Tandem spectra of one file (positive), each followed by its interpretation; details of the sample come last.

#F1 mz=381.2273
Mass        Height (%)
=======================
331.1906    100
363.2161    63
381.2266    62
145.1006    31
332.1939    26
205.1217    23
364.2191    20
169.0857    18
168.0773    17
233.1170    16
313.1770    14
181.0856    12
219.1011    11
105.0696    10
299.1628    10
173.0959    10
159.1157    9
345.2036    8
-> Likely formula C21H32O6 ([M+H]+, ion C21H33O6+). Observed at 2.9 min.
Peak formulas, by exact mass: 105.0696 = C8H9+; 145.1006 = C11H13+; 159.1157 = C12H15+; 168.0773 = C9H12O3+•; 169.0857 = C9H13O3+; 173.0959 = C12H13O+; 181.0856 = C10H13O3+; 205.1217 = C13H17O2+; 219.1011 = C13H15O3+; 233.1170 = C14H17O3+; 299.1628 = C19H23O3+ (loss of C2H10O3); 331.1906 = C20H27O4+ (loss of CH6O2); 345.2036 = C21H29O4+ (loss of 2 H2O); 363.2161 = C21H31O5+ (loss of H2O); 381.2266 = C21H33O6+ precursor

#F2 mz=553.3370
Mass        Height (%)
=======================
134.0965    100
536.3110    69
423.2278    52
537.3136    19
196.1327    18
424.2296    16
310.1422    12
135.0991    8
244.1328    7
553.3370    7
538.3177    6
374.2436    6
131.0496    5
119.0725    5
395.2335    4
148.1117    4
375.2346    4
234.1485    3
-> Likely formula C31H41N3O5 ([M+NH4]+, ion C31H45N4O5+). Observed at 3.0 min.
Peak formulas, by exact mass: 131.0496 = C9H7O+; 134.0965 = C9H12N+; 196.1327 = C11H18NO2+; 244.1328 = C15H18NO2+; 374.2436 = C21H32N3O3+; 395.2335 = C24H31N2O3+; 423.2278 = C25H31N2O4+; 536.3110 = C31H42N3O5+ (loss of NH3); 553.3370 = C31H45N4O5+ precursor

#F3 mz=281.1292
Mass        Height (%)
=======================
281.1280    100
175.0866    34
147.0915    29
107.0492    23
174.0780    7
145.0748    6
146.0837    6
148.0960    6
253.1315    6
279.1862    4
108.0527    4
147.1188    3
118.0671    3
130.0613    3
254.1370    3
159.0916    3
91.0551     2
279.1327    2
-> Likely formula C17H16N2O2 ([M+H]+, ion C17H17N2O2+). Observed at 3.0 min.
Peak formulas, by exact mass: 91.0551 = C7H7+; 107.0492 = C7H7O+; 146.0837 = C9H10N2+•; 147.0915 = C9H11N2+; 159.0916 = C10H11N2+; 174.0780 = C10H10N2O+•; 175.0866 = C10H11N2O+; 281.1280 = C17H17N2O2+ precursor

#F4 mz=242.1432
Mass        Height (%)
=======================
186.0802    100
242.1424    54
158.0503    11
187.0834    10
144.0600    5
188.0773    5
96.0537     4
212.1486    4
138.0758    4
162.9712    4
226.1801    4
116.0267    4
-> [M+H]+, C10H19N5S, CCNc1nc(NC(C)(C)C)nc(SC)n1, Terbutryn [level 2]. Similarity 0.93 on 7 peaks. Observed at 3.1 min.
Peak formulas, by exact mass: 116.0267 = C3H6N3S+; 144.0600 = C5H10N3S+ (loss of C5H10N2); 186.0802 = C6H12N5S+ from *Nc1nc(NCC)nc(SC)n1; 242.1424 = C10H20N5S+ precursor

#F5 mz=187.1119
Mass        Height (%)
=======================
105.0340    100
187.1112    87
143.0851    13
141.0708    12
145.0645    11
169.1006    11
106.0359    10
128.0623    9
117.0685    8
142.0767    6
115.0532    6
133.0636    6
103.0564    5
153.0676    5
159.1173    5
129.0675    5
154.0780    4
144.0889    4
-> Ion formula C13H15O+; adduct and structure open. Observed at 3.6 min.
Peak formulas, by exact mass: 105.0340 = C7H5O+ (loss of C6H10); 115.0532 = C9H7+ (loss of C4H8O); 133.0636 = C9H9O+ (loss of C4H6); 141.0708 = C11H9+ (loss of C2H6O); 143.0851 = C11H11+ (loss of C2H4O); 145.0645 = C10H9O+ (loss of C3H6); 159.1173 = C12H15+ (loss of CO); 169.1006 = C13H13+ (loss of H2O); 187.1112 = C13H15O+ precursor

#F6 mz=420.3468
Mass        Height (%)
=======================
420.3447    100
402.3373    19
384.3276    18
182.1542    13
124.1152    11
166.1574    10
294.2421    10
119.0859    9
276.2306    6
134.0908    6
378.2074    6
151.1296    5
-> Likely formula C26H45NO3 ([M+H]+, ion C26H46NO3+). Observed at 4.6 min.
Peak formulas, by exact mass: 119.0859 = C9H11+; 182.1542 = C11H20NO+; 276.2306 = C18H30NO+; 294.2421 = C18H32NO2+; 384.3276 = C26H42NO+ (loss of 2 H2O); 402.3373 = C26H44NO2+ (loss of H2O); 420.3447 = C26H46NO3+ precursor

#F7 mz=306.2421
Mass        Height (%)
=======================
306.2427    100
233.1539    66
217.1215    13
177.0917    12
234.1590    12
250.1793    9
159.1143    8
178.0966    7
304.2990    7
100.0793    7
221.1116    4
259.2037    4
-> Ion formula C19H32NO2+; adduct and structure open. Observed at 5.2 min.
Peak formulas, by exact mass: 177.0917 = C11H13O2+; 233.1539 = C15H21O2+ (loss of C4H11N); 250.1793 = C15H24NO2+ (loss of C4H8); 259.2037 = C18H27O+ (loss of CH5NO); 306.2427 = C19H32NO2+ precursor

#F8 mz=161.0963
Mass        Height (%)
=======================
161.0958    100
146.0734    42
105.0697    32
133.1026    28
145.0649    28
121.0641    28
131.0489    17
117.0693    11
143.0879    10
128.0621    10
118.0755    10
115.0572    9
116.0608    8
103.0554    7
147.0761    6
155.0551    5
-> Ion formula C11H13O+; adduct and structure open. Observed at 5.7 min.
Peak formulas, by exact mass: 105.0697 = C8H9+ (loss of C3H4O); 117.0693 = C9H9+ (loss of C2H4O); 121.0641 = C8H9O+ (loss of C3H4); 128.0621 = C10H8+•; 131.0489 = C9H7O+ (loss of C2H6); 145.0649 = C10H9O+ (loss of CH4); 146.0734 = C10H10O+•; 161.0958 = C11H13O+ precursor

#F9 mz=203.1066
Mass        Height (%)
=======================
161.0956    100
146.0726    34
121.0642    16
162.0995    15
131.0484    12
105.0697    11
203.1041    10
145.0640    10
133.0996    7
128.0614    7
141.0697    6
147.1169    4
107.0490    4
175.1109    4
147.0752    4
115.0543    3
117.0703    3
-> Ion formula C13H15O2+; adduct and structure open. Observed at 5.8 min.
Peak formulas, by exact mass: 105.0697 = C8H9+ (loss of C5H6O2); 107.0490 = C7H7O+ (loss of C6H8O); 121.0642 = C8H9O+ (loss of C5H6O); 131.0484 = C9H7O+ (loss of C4H8O); 141.0697 = C11H9+ (loss of C2H6O2); 145.0640 = C10H9O+ (loss of C3H6O); 146.0726 = C10H10O+•; 147.1169 = C11H15+ (loss of C2O2); 161.0956 = C11H13O+ (loss of C2H2O); 203.1041 = C13H15O2+ precursor

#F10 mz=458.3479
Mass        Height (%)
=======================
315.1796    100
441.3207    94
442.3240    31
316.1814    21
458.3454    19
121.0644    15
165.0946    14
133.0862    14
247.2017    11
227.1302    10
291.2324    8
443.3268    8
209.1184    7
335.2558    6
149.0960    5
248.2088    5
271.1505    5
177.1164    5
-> Likely formula C25H44O6 ([M+NH4]+, ion C25H48NO6+). Class: Benzene and substituted derivatives. Observed at 6.4 min.
Peak formulas, by exact mass: 121.0644 = C8H9O+; 149.0960 = C10H13O+; 209.1184 = C12H17O3+; 315.1796 = C16H27O6+; 441.3207 = C25H45O6+ (loss of NH3); 458.3454 = C25H48NO6+ precursor
Possible structures for C25H44O6 [M+NH4]+ (probability): CCCCCCC(C)(C)c1ccc(OCCOCCOCCOCCOCCO)cc1: 0.50; CCCCCCCCCc1ccc(OCCOCCOCCOCCOCCO)cc1: 0.06; CCC(C)CCC(CC)c1ccc(OCCOCCOCCOCCOCCO)cc1: 0.04; CCCCCC(C)(CC)c1ccc(OCCOCCOCCOCCOCCO)cc1: 0.04; something else: 0.36

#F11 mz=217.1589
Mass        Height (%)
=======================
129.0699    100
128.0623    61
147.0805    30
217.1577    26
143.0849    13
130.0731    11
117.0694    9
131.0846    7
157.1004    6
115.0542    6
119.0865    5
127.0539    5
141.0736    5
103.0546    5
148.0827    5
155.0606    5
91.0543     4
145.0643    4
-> Ion formula C15H21O+; adduct and structure open. Class: Cinnamaldehydes. Observed at 6.7 min.
Peak formulas, by exact mass: 103.0546 = C8H7+; 115.0542 = C9H7+; 117.0694 = C9H9+; 119.0865 = C9H11+ (loss of C6H10O); 128.0623 = C10H8+•; 129.0699 = C10H9+ (loss of C5H12O); 131.0846 = C10H11+ (loss of C5H10O); 143.0849 = C11H11+ (loss of C4H10O); 147.0805 = C10H11O+ (loss of C5H10); 157.1004 = C12H13+ (loss of C3H8O); 217.1577 = C15H21O+ precursor

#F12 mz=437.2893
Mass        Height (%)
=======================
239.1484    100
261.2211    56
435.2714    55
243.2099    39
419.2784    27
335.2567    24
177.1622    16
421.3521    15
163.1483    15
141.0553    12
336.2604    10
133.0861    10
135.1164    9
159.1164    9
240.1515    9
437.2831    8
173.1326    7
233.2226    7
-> Likely formula C25H40O6 ([M+H]+, ion C25H41O6+). Class: Glycerolipids. Observed at 7.3 min.
Peak formulas, by exact mass: 135.1164 = C10H15+; 141.0553 = C7H9O3+; 159.1164 = C12H15+; 163.1483 = C12H19+; 173.1326 = C13H17+; 239.1484 = C10H23O6+; 243.2099 = C18H27+; 261.2211 = C18H29O+; 335.2567 = C21H35O3+; 419.2784 = C25H39O5+ (loss of H2O)

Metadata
Organism: Cyanobacteria
Instrument: maXis
Study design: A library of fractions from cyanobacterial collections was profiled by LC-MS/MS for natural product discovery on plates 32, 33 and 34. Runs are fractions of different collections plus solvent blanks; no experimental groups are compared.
Data set: Cyanobacteria Plate 32 33 34
Repository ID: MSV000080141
